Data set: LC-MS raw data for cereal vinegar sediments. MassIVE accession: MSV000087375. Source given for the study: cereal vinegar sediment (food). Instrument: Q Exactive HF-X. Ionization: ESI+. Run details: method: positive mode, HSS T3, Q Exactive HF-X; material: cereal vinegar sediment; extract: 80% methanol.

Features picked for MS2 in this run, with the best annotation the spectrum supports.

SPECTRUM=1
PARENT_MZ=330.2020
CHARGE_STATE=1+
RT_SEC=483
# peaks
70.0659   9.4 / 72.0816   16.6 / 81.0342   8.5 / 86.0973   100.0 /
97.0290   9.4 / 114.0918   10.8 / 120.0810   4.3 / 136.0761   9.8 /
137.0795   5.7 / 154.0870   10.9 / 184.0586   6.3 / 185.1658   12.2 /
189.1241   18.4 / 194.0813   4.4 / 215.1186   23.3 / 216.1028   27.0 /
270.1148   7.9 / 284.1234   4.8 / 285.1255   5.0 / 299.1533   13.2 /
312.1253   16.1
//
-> The ion is C15H28N3O5+. This ion alone may not settle the call. Estimated probability 0.94.
Assigned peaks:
  70.0659: C4H8N+
  72.0816: C4H10N+
  81.0342: C5H5O+
  86.0973: C5H12N+
  97.0290: C5H5O2+
  114.0918: C6H12NO+
  120.0810: C8H10N+
  136.0761: C8H10NO+
  154.0870: C8H12NO2+
  185.1658: C10H21N2O+
  189.1241: C8H17N2O3+
  215.1186: C13H15N2O+
  216.1028: C13H14NO2+

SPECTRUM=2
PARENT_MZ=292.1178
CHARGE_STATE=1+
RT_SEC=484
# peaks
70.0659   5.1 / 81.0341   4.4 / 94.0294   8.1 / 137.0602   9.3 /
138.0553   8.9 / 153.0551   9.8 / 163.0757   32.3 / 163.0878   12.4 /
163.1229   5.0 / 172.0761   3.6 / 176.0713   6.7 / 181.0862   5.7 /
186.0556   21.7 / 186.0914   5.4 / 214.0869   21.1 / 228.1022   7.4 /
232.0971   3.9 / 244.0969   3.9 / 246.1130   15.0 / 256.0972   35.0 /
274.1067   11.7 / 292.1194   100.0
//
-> The ion is C15H18NO5+. Estimated probability 1.00.
Assigned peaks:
  70.0659: C4H8N+
  81.0341: C5H5O+
  94.0294: C5H4NO+
  137.0602: C8H9O2+
  138.0553: C7H8NO2+
  153.0551: C8H9O3+
  163.0757: C10H11O2+
  172.0761: C11H10NO+
  176.0713: C10H10NO2+
  181.0862: C10H13O3+
  186.0556: C11H8NO2+
  186.0914: C12H12NO+
  214.0869: C13H12NO2+ (C2H6O3 lost)
  228.1022: C14H14NO2+ (CH2O2 + H2O lost)
  232.0971: C13H14NO3+ (C2H4O2 lost)
  244.0969: C14H14NO3+ (CH4O2 lost)
  246.1130: C14H16NO3+ (CH2O2 lost)
  256.0972: C15H14NO3+ (2 H2O lost)
  292.1194: C15H18NO5+ (precursor)

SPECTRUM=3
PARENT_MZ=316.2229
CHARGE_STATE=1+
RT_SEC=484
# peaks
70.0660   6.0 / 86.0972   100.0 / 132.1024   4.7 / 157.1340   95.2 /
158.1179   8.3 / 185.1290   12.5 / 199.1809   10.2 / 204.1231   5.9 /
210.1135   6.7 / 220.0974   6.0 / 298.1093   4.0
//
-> Likely formula C15H29N3O4 ([M+H]+, ion C15H30N3O4+). Estimated probability 0.96.
Chance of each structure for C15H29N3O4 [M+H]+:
  Ala-Ile-Ile, CCC(C)C(NC(=O)C(NC(=O)C(C)N)C(C)CC)C(=O)O 8%
  Ala-Ile-Leu, CCC(C)C(NC(=O)C(C)N)C(=O)NC(CC(C)C)C(=O)O 6%
  Ala-Leu-Ile, CCC(C)C(NC(=O)C(CC(C)C)NC(=O)C(C)N)C(=O)O 5%
  Ala-Leu-Leu, CC(C)CC(NC(=O)C(CC(C)C)NC(=O)C(C)N)C(=O)O 3%
  none of these 78%
Assigned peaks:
  70.0660: C4H8N+
  86.0972: C5H12N+
  132.1024: C6H14NO2+
  157.1340: C8H17N2O+
  158.1179: C8H16NO2+
  185.1290: C9H17N2O2+
  199.1809: C11H23N2O+
  204.1231: C9H18NO4+

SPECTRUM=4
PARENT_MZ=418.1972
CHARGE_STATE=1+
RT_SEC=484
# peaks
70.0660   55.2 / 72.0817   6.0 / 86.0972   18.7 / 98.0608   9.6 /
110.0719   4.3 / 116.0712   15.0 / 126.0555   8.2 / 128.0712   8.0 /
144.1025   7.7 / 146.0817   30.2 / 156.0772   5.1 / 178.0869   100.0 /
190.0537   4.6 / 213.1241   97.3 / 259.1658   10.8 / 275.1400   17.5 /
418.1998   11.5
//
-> Likely formula C21H27N3O6 ([M+H]+, ion C21H28N3O6+). Estimated probability 1.00.
Assigned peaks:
  70.0660: C4H8N+
  72.0817: C4H10N+
  86.0972: C5H12N+
  98.0608: C5H8NO+
  110.0719: C5H8N3+
  116.0712: C5H10NO2+
  126.0555: C6H8NO2+
  128.0712: C6H10NO2+
  144.1025: C7H14NO2+
  146.0817: C6H12NO3+
  156.0772: C6H10N3O2+
  178.0869: C10H12NO2+
  213.1241: C10H17N2O3+
  259.1658: C12H23N2O4+
  275.1400: C15H19N2O3+
  418.1998: C21H28N3O6+ (precursor)

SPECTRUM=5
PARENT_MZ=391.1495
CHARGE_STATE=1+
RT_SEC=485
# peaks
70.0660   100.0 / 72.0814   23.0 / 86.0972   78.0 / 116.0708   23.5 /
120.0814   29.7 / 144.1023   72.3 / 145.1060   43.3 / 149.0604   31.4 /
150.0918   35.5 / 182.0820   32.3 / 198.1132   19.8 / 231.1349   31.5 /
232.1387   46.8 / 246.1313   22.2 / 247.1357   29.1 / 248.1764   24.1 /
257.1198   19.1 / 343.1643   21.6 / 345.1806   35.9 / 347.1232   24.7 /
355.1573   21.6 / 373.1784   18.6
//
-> The ion is C19H23N2O7+. This ion alone may not settle the call. Estimated probability 0.95.
Assigned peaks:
  70.0660: C4H8N+
  72.0814: C4H10N+
  86.0972: C5H12N+
  116.0708: C5H10NO2+
  120.0814: C8H10N+
  144.1023: C7H14NO2+
  149.0604: C9H9O2+
  150.0918: C9H12NO+
  182.0820: C9H12NO3+
  198.1132: C10H16NO3+
  247.1357: C18H17N+•

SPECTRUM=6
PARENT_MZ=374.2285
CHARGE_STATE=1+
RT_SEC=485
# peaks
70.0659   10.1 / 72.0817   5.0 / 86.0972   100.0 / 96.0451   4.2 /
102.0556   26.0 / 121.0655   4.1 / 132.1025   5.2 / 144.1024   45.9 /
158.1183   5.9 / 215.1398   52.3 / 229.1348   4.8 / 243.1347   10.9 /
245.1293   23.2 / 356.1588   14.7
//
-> Likely formula C17H31N3O6 ([M+H]+, ion C17H32N3O6+). Estimated probability 1.00.
Assigned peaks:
  70.0659: C4H8N+
  72.0817: C4H10N+
  86.0972: C5H12N+
  96.0451: C5H6NO+
  102.0556: C4H8NO2+
  121.0655: C8H9O+
  132.1025: C6H14NO2+
  144.1024: C7H14NO2+
  158.1183: C8H16NO2+
  215.1398: C10H19N2O3+
  229.1348: C14H17N2O+
  243.1347: C11H19N2O4+
  245.1293: C14H17N2O2+

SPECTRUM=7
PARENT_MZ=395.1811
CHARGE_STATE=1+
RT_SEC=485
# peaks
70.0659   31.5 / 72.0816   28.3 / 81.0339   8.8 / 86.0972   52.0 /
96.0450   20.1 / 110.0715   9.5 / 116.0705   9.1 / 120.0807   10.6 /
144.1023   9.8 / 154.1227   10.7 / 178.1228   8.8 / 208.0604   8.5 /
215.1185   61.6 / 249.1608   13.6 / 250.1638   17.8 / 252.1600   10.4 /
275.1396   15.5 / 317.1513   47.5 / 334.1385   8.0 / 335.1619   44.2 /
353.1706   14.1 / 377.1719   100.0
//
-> Best ion formula, uncertain: C19H27N2O7+. This ion alone may not settle the call. Estimated probability 0.74.
Assigned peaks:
  70.0659: C4H8N+
  72.0816: C4H10N+
  81.0339: C5H5O+
  86.0972: C5H12N+
  96.0450: C5H6NO+
  116.0705: C5H10NO2+
  120.0807: C8H10N+
  144.1023: C7H14NO2+
  154.1227: C9H16NO+
  178.1228: C11H16NO+
  208.0604: C10H10NO4+
  215.1185: C13H15N2O+
  249.1608: C14H21N2O2+
  252.1600: C14H22NO3+
  275.1396: C15H19N2O3+
  317.1513: C17H21N2O4+ (C2H6O3 lost)
  335.1619: C17H23N2O5+ (C2H4O2 lost)
  377.1719: C19H25N2O6+ (H2O lost)

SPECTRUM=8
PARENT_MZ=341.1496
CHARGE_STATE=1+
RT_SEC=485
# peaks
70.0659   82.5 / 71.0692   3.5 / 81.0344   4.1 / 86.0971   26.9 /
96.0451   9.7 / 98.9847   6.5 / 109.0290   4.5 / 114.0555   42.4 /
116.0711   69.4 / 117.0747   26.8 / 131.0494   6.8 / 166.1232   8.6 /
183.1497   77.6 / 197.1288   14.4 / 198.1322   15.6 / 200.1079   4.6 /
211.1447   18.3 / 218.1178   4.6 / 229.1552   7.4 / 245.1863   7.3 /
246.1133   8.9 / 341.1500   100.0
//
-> C19H21N2O4+ fits the precursor and fragments; [M+H]+ of C19H20N2O4. Structure not assigned.
Assigned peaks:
  70.0659: C4H8N+
  81.0344: C5H5O+
  86.0971: C5H12N+
  96.0451: C5H6NO+
  109.0290: C6H5O2+
  114.0555: C5H8NO2+
  116.0711: C5H10NO2+
  131.0494: C9H7O+
  166.1232: C10H16NO+
  200.1079: C13H14NO+
  218.1178: C13H16NO2+
  246.1133: C14H16NO3+ (C5H5NO lost)
  341.1500: C19H21N2O4+ (precursor)

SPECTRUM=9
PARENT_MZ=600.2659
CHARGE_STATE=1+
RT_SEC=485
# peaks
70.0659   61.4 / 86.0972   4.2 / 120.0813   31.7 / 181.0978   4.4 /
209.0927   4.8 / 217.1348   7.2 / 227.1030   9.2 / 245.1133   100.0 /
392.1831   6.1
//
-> Likely formula C29H37N5O9 ([M+H]+, ion C29H38N5O9+). Estimated probability 0.91.
Chance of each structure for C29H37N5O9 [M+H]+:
  O=C(O)CCC(NC(=O)C1CCCN1C(=O)C(Cc1ccccc1)NC(=O)C1CCCN1C(=O)C1CCC(=O)N1)C(=O)O (in silico) 15%
  none of these 85%
Assigned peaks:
  70.0659: C4H8N+
  86.0972: C5H12N+
  120.0813: C8H10N+
  181.0978: C9H13N2O2+
  209.0927: C10H13N2O3+
  217.1348: C13H17N2O+
  227.1030: C10H15N2O4+
  392.1831: C19H26N3O6+

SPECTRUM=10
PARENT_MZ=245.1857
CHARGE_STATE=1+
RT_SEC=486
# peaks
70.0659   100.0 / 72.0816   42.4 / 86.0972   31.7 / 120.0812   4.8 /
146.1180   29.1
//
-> Likely formula C12H24N2O3 ([M+H]+, ion C12H25N2O3+). Likely class: Carboxylic acids and derivatives. Estimated probability 0.92.
Assigned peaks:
  70.0659: C4H8N+
  72.0816: C4H10N+
  86.0972: C5H12N+
  120.0812: C8H10N+
  146.1180: C7H16NO2+ (C5H9NO lost)

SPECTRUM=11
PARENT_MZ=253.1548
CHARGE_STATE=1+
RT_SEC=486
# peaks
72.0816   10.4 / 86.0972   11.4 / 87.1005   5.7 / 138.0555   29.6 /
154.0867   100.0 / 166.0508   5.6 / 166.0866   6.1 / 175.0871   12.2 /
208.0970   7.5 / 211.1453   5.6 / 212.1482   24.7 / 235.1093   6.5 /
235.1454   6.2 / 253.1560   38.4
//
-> Best ion formula, uncertain: C13H21N2O3+. Estimated probability 0.85.
Assigned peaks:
  72.0816: C4H10N+
  86.0972: C5H12N+
  138.0555: C7H8NO2+
  154.0867: C8H12NO2+ (C5H9NO lost)
  166.0508: C8H8NO3+ (C5H13N lost)
  166.0866: C9H12NO2+ (C4H9NO lost)
  175.0871: C10H11N2O+ (C3H10O2 lost)
  208.0970: C11H14NO3+ (C2H7N lost)
  211.1453: C11H19N2O2+ (C2H2O lost)
  235.1454: C13H19N2O2+ (H2O lost)
  253.1560: C13H21N2O3+ (precursor)

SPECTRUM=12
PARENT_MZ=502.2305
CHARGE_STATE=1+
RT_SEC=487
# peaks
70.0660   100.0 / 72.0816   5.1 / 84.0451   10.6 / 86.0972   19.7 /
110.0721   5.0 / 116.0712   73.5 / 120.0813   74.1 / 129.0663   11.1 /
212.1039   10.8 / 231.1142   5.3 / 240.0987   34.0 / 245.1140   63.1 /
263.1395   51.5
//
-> The ion is C24H32N5O7+. Estimated probability 0.91.
Assigned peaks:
  70.0660: C4H8N+
  72.0816: C4H10N+
  84.0451: C4H6NO+
  86.0972: C5H12N+
  110.0721: C5H8N3+
  116.0712: C5H10NO2+
  120.0813: C8H10N+
  129.0663: C5H9N2O2+
  212.1039: C9H14N3O3+
  231.1142: C13H15N2O2+
  240.0987: C10H14N3O4+
  245.1140: C10H17N2O5+
  263.1395: C14H19N2O3+

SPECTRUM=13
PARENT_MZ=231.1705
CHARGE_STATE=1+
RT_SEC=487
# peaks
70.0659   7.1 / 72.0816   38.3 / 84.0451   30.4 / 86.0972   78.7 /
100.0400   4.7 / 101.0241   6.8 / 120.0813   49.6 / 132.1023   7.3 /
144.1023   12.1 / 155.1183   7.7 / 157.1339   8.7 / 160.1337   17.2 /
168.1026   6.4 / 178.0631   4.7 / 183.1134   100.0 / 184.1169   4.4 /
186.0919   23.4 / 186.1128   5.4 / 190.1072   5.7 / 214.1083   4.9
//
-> Likely formula C11H22N2O3 ([M+H]+, ion C11H23N2O3+). Estimated probability 0.99.
Assigned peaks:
  70.0659: C4H8N+
  72.0816: C4H10N+
  84.0451: C4H6NO+
  86.0972: C5H12N+
  100.0400: C4H6NO2+
  101.0241: C4H5O3+
  120.0813: C8H10N+
  132.1023: C6H14NO2+ (C5H9NO lost)
  144.1023: C7H14NO2+ (C4H9NO lost)
  155.1183: C8H15N2O+ (C3H8O2 lost)
  157.1339: C8H17N2O+ (C3H6O2 lost)
  160.1337: C8H18NO2+ (C3H5NO lost)
  168.1026: C9H14NO2+ (C2H9NO lost)
  183.1134: C9H15N2O2+ (C2H8O lost)
  186.1128: C9H16NO3+ (C2H7N lost)

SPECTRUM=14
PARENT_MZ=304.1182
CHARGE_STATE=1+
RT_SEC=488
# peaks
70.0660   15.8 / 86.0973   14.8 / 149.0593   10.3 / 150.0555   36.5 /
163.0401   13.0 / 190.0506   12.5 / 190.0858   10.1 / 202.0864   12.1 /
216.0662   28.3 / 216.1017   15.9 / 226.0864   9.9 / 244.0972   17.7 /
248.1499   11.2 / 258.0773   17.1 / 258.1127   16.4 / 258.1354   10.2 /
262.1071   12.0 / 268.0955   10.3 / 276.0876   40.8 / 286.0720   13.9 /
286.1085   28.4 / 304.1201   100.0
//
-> The ion is C16H18NO5+. Estimated probability 1.00.
Assigned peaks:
  70.0660: C4H8N+
  86.0973: C5H12N+
  150.0555: C8H8NO2+
  163.0401: C9H7O3+
  190.0506: C10H8NO3+
  202.0864: C12H12NO2+
  216.0662: C12H10NO3+ (C4H8O2 lost)
  226.0864: C14H12NO2+ (C2H6O3 lost)
  244.0972: C14H14NO3+ (C2H4O2 lost)
  258.0773: C14H12NO4+ (C2H6O lost)
  258.1127: C15H16NO3+ (CH2O2 lost)
  276.0876: C14H14NO5+ (C2H4 lost)
  286.1085: C16H16NO4+ (H2O lost)
  304.1201: C16H18NO5+ (precursor)

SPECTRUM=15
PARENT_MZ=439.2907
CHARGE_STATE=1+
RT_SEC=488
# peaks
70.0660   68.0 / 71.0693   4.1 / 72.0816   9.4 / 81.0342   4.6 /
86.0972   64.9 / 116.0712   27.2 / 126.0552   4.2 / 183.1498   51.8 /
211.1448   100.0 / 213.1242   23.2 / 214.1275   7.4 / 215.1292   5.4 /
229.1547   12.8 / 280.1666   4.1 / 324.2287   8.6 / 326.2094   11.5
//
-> Likely formula C22H38N4O5 ([M+H]+, ion C22H39N4O5+). Estimated probability 0.94.
Chance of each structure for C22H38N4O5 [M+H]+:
  CC(C)CC(N)C(=O)N1CCCC1C(=O)N1CCCC1C(=O)NC(CC(C)C)C(=O)O 4%
  CCC(C)C(NC(=O)C1CCCN1C(=O)C1CCCN1C(=O)C(N)CC(C)C)C(=O)O (in silico) 4%
  CCC(C)C(N)C(=O)N1CCCC1C(=O)N1CCCC1C(=O)NC(C(=O)O)C(C)CC (in silico) 3%
  CCC(C)C(N)C(=O)N1CCCC1C(=O)N1CCCC1C(=O)NC(CC(C)C)C(=O)O (in silico) 3%
  none of these 86%
Assigned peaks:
  70.0660: C4H8N+
  72.0816: C4H10N+
  81.0342: C5H5O+
  86.0972: C5H12N+
  116.0712: C5H10NO2+
  126.0552: C6H8NO2+
  183.1498: C10H19N2O+
  211.1448: C11H19N2O2+
  213.1242: C10H17N2O3+
  229.1547: C11H21N2O3+
  280.1666: C14H22N3O3+
  324.2287: C17H30N3O3+
  326.2094: C16H28N3O4+

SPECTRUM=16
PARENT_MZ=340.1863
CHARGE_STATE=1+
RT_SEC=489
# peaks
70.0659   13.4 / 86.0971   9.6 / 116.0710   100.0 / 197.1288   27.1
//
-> The ion is C16H26N3O5+. Estimated probability 1.00.
Assigned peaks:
  70.0659: C4H8N+
  86.0971: C5H12N+
  116.0710: C5H10NO2+
  197.1288: C10H17N2O2+

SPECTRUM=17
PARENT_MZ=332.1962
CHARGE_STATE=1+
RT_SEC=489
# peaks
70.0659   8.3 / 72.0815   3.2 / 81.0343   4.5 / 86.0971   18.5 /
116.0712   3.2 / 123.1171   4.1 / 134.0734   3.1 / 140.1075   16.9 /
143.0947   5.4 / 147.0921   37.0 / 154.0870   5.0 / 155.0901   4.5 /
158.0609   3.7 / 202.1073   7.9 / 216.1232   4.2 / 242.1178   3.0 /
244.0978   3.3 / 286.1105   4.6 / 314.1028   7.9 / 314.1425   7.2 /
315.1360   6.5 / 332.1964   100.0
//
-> The ion is C18H26N3O3+. This ion alone may not settle the call. Estimated probability 0.92.
Assigned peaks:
  70.0659: C4H8N+
  72.0815: C4H10N+
  81.0343: C5H5O+
  86.0971: C5H12N+
  116.0712: C5H10NO2+
  123.1171: C9H15+
  140.1075: C8H14NO+
  147.0921: C9H11N2+
  154.0870: C8H12NO2+
  158.0609: C10H8NO+
  242.1178: C15H16NO2+ (C3H10N2O lost)
  244.0978: C14H14NO3+ (C4H12N2 lost)
  332.1964: C18H26N3O3+ (precursor)

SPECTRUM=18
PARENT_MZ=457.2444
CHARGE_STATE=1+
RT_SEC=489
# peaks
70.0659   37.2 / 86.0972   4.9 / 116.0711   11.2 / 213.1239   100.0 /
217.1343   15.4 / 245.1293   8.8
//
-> The ion is C24H33N4O5+. Likely class: Polypeptides. Estimated probability 1.00.
Assigned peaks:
  70.0659: C4H8N+
  86.0972: C5H12N+
  116.0711: C5H10NO2+
  213.1239: C10H17N2O3+
  217.1343: C13H17N2O+
  245.1293: C14H17N2O2+

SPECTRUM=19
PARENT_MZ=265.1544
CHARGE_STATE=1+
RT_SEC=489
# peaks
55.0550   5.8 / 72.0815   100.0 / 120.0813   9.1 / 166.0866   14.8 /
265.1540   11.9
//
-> The ion is C14H21N2O3+. May be an in-source fragment. Estimated probability 1.00.
Assigned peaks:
  55.0550: C4H7+
  72.0815: C4H10N+
  120.0813: C8H10N+
  166.0866: C9H12NO2+ (C5H9NO lost)
  265.1540: C14H21N2O3+ (precursor)

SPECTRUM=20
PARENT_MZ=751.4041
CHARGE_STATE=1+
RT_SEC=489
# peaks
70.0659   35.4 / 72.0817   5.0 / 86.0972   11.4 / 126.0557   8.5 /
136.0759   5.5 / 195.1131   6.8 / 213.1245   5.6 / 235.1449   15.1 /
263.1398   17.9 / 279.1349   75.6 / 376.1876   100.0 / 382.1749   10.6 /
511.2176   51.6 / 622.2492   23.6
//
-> Likely formula C39H54N6O9 ([M+H]+, ion C39H55N6O9+). Estimated probability 0.91.
Chance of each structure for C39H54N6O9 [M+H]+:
  CCC(C)C(NC(=O)C(NC(=O)C(N)Cc1ccc(O)cc1)C(C)C)C(=O)N1CCCC1C(=O)N1CCCC1C(=O)NC(Cc1ccc(O)cc1)C(=O)O (in silico) 7%
  CC(C)CC(NC(=O)C(NC(=O)C(N)Cc1ccc(O)cc1)C(C)C)C(=O)N1CCCC1C(=O)N1CCCC1C(=O)NC(Cc1ccc(O)cc1)C(=O)O (in silico) 6%
  none of these 87%
Assigned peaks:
  70.0659: C4H8N+
  72.0817: C4H10N+
  86.0972: C5H12N+
  126.0557: C6H8NO2+
  136.0759: C8H10NO+
  195.1131: C10H15N2O2+
  213.1245: C10H17N2O3+
  235.1449: C13H19N2O2+
  263.1398: C14H19N2O3+
  279.1349: C14H19N2O4+
  376.1876: C19H26N3O5+
  511.2176: C21H31N6O9+
